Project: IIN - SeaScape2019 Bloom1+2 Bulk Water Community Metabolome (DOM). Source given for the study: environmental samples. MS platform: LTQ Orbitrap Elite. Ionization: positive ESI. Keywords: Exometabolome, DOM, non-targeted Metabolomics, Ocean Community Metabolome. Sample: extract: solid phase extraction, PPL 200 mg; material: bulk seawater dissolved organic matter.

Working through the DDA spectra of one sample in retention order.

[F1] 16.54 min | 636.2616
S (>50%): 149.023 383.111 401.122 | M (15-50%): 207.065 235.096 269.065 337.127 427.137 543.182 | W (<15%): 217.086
Ion C31H42NO13+, likely [M+NH4]+ of C31H38O13; structure open. Estimated probability 0.96.
Peaks: 427.137 C23H23O8+; 401.122 C21H21O8+; 383.111 C21H19O7+; 337.127 C17H21O7+; 269.065 C12H13O7+; 235.096 C13H15O4+; 217.086 C13H13O3+; 207.065 C11H11O4+; 149.023 C8H5O3+

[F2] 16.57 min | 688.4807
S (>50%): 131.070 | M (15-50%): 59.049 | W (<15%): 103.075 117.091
Ion C33H70NO13+, likely [M+NH4]+ of C33H66O13; structure open. Likely class: Organooxygen compounds. Estimated probability 0.95.
Ranked candidates for C33H66O13 [M+NH4]+: 0.10 CC(O)COC(C)COC(C)COC(C)COC(C)COC(C)COC(C)COC(C)COC(C)COC(C)COC(C)C(=O)O (in silico); 0.08 CC(O)COC(C)COC(C)COC(C)COC(C)COC(C)COC(C)COC(C)COC(C)COC(C)COCCC(=O)O; 0.82 none of these
Peaks: 131.070 C6H11O3+; 117.091 C6H13O2+; 103.075 C5H11O2+; 59.049 C3H7O+

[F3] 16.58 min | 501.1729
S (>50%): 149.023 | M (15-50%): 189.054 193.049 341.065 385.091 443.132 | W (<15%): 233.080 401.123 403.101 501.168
Ion formula C26H29O10+; adduct and structure open. Estimated probability 0.95.
Peaks: 443.132 C23H23O9+; 403.101 C20H19O9+; 401.123 C21H21O8+; 385.091 C20H17O8+; 341.065 C18H13O7+; 233.080 C13H13O4+; 193.049 C10H9O4+; 189.054 C11H9O3+; 149.023 C8H5O3+

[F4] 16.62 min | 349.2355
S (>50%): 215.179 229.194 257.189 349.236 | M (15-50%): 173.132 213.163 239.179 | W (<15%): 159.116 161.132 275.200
Ion formula C21H33O4+; adduct and structure open. Estimated probability 1.00.
Peaks: 349.236 C21H33O4+ (precursor); 275.200 C18H27O2+; 257.189 C18H25O+; 239.179 C18H23+; 229.194 C17H25+; 215.179 C16H23+; 213.163 C16H21+; 173.132 C13H17+; 161.132 C12H17+; 159.116 C12H15+

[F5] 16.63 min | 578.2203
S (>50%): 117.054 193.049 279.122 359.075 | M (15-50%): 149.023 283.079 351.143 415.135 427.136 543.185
Ion C28H36NO12+, likely [M+NH4]+ of C28H32O12; structure open. Estimated probability 0.96.
Peaks: 543.185 C28H31O11+; 427.136 C23H23O8+; 359.075 C18H15O8+; 351.143 C18H23O7+; 279.122 C15H19O5+; 193.049 C10H9O4+; 149.023 C8H5O3+; 117.054 C5H9O3+

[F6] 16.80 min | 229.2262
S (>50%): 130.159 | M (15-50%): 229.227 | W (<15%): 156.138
Ion C13H29N2O+, likely [M+H]+ of C13H28N2O; structure open. Estimated probability 0.99.
Ranked candidates for C13H28N2O [M+H]+: 0.28 1,1,3-tributylurea, CCCCNC(=O)N(CCCC)CCCC; 0.72 none of these
Peaks: 229.227 C13H29N2O+ (precursor); 156.138 C9H18NO+; 130.159 C8H20N+

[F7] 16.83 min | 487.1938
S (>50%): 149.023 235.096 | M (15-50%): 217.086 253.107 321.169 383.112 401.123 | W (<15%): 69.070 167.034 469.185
Ion formula C26H31O9+; adduct and structure open. Estimated probability 0.94.
Peaks: 469.185 C26H29O8+; 401.123 C21H21O8+; 383.112 C21H19O7+; 321.169 C18H25O5+; 253.107 C13H17O5+; 235.096 C13H15O4+; 217.086 C13H13O3+; 167.034 C8H7O4+; 149.023 C8H5O3+; 69.070 C5H9+

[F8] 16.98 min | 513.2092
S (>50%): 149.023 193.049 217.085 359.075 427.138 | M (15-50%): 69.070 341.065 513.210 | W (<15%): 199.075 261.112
Best ion formula, uncertain: C28H33O9+. Estimated probability 0.56.
Peaks: 513.210 C28H33O9+ (precursor); 427.138 C23H23O8+; 359.075 C18H15O8+; 341.065 C18H13O7+; 261.112 C15H17O4+; 217.085 C13H13O3+; 199.075 C13H11O2+; 193.049 C10H9O4+; 149.023 C8H5O3+; 69.070 C5H9+

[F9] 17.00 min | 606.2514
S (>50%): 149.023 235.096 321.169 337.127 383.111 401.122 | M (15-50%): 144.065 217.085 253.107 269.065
Ion formula C30H40NO12+; adduct and structure open. Estimated probability 0.95.
Peaks: 401.122 C21H21O8+; 383.111 C21H19O7+; 337.127 C17H21O7+; 321.169 C18H25O5+; 269.065 C12H13O7+; 253.107 C13H17O5+; 235.096 C13H15O4+; 217.085 C13H13O3+; 149.023 C8H5O3+

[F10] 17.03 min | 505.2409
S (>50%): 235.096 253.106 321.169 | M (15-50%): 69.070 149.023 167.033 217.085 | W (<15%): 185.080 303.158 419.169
Best ion formula, uncertain: C27H37O9+. Estimated probability 0.64.
Peaks: 419.169 C22H27O8+; 321.169 C18H25O5+; 303.158 C18H23O4+; 253.106 C13H17O5+; 235.096 C13H15O4+; 217.085 C13H13O3+; 185.080 C9H13O4+; 167.033 C8H7O4+; 149.023 C8H5O3+; 69.070 C5H9+

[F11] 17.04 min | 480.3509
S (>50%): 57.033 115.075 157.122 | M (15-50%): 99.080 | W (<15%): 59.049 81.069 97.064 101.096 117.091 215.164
Ion C24H50NO8+, likely [M+NH4]+ of C24H46O8; structure open. Estimated probability 0.96.
Peaks: 215.164 C12H23O3+; 157.122 C9H17O2+; 117.091 C6H13O2+; 115.075 C6H11O2+; 101.096 C6H13O+; 99.080 C6H11O+; 97.064 C6H9O+; 81.069 C6H9+; 59.049 C3H7O+; 57.033 C3H5O+

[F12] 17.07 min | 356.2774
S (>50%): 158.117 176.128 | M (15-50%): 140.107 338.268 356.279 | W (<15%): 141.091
Ion formula C20H38NO4+; adduct and structure open. Estimated probability 1.00.
Peaks: 356.279 C20H38NO4+ (precursor); 338.268 C20H36NO3+; 176.128 C8H18NO3+; 158.117 C8H16NO2+; 141.091 C8H13O2+; 140.107 C8H14NO+

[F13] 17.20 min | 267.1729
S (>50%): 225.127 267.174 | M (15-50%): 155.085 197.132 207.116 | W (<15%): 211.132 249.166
Ion formula C19H23O+; adduct and structure open. Estimated probability 1.00.
Peaks: 267.174 C19H23O+ (precursor); 225.127 C16H17O+; 207.116 C16H15+; 197.132 C15H17+; 155.085 C12H11+

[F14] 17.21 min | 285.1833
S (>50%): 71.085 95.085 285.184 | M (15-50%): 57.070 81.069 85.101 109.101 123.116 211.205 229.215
Ion formula C19H25O2+; adduct and structure open. Estimated probability 0.99.
Peaks: 285.184 C19H25O2+ (precursor); 123.116 C9H15+; 109.101 C8H13+; 95.085 C7H11+; 85.101 C6H13+; 81.069 C6H9+; 71.085 C5H11+; 57.070 C4H9+

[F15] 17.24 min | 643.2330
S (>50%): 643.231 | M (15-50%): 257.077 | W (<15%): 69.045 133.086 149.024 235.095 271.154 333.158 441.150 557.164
Ion formula C31H40NaO13+; adduct and structure open. Estimated probability 0.94.
Peaks: 643.231 C31H40NaO13+ (precursor); 441.150 C22H26NaO8+; 271.154 C14H23O5+; 257.077 C13H14NaO4+; 235.095 C13H15O4+; 149.024 C8H5O3+; 133.086 C6H13O3+

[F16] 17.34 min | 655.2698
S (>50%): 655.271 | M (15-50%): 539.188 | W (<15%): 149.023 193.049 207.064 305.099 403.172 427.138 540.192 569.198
Ion C33H44NaO12+, likely [M+Na]+ of C33H44O12; structure open. Estimated probability 0.90.
Peaks: 655.271 C33H44NaO12+ (precursor); 539.188 C27H32NaO10+; 427.138 C23H23O8+; 403.172 C20H28NaO7+; 305.099 C14H18NaO6+; 207.064 C11H11O4+; 193.049 C10H9O4+; 149.023 C8H5O3+

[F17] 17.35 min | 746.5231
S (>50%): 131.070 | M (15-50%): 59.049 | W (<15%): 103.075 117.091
Ion C36H76NO14+, likely [M+NH4]+ of C36H72O14; structure open. Likely class: Organooxygen compounds. Estimated probability 0.94.
Ranked candidates for C36H72O14 [M+NH4]+: 0.16 CC(O)COC(C)COC(C)COC(C)COC(C)COC(C)COC(C)COC(C)COC(C)COC(C)COC(C)COCCC(=O)O; 0.84 none of these
Peaks: 131.070 C6H11O3+; 117.091 C6H13O2+; 103.075 C5H11O2+; 59.049 C3H7O+

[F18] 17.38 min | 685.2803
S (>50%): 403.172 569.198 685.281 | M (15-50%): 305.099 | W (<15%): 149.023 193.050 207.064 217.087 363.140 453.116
Ion C34H46NaO13+, likely [M+Na]+ of C34H46O13; structure open. Estimated probability 0.94.
Peaks: 685.281 C34H46NaO13+ (precursor); 569.198 C28H34NaO11+; 403.172 C20H28NaO7+; 363.140 C17H24NaO7+; 305.099 C14H18NaO6+; 207.064 C11H11O4+; 193.050 C10H9O4+; 149.023 C8H5O3+

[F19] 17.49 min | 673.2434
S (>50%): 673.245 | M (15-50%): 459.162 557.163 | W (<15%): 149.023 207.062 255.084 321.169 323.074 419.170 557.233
Ion C32H42NaO14+, likely [M+Na]+ of C32H42O14; structure open. Estimated probability 0.95.
Peaks: 673.245 C32H42NaO14+ (precursor); 557.233 C28H38NaO10+; 557.163 C26H30NaO12+; 459.162 C22H28NaO9+; 419.170 C22H27O8+; 323.074 C13H16NaO8+; 321.169 C18H25O5+; 207.062 C9H12NaO4+; 149.023 C8H5O3+

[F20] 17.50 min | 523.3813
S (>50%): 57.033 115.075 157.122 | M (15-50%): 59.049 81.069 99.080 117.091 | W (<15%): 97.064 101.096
Ion formula C27H55O9+; adduct and structure open. Likely class: Organooxygen compounds. Estimated probability 0.94.
Peaks: 157.122 C9H17O2+; 117.091 C6H13O2+; 115.075 C6H11O2+; 101.096 C6H13O+; 99.080 C6H11O+; 97.064 C6H9O+; 81.069 C6H9+; 59.049 C3H7O+; 57.033 C3H5O+
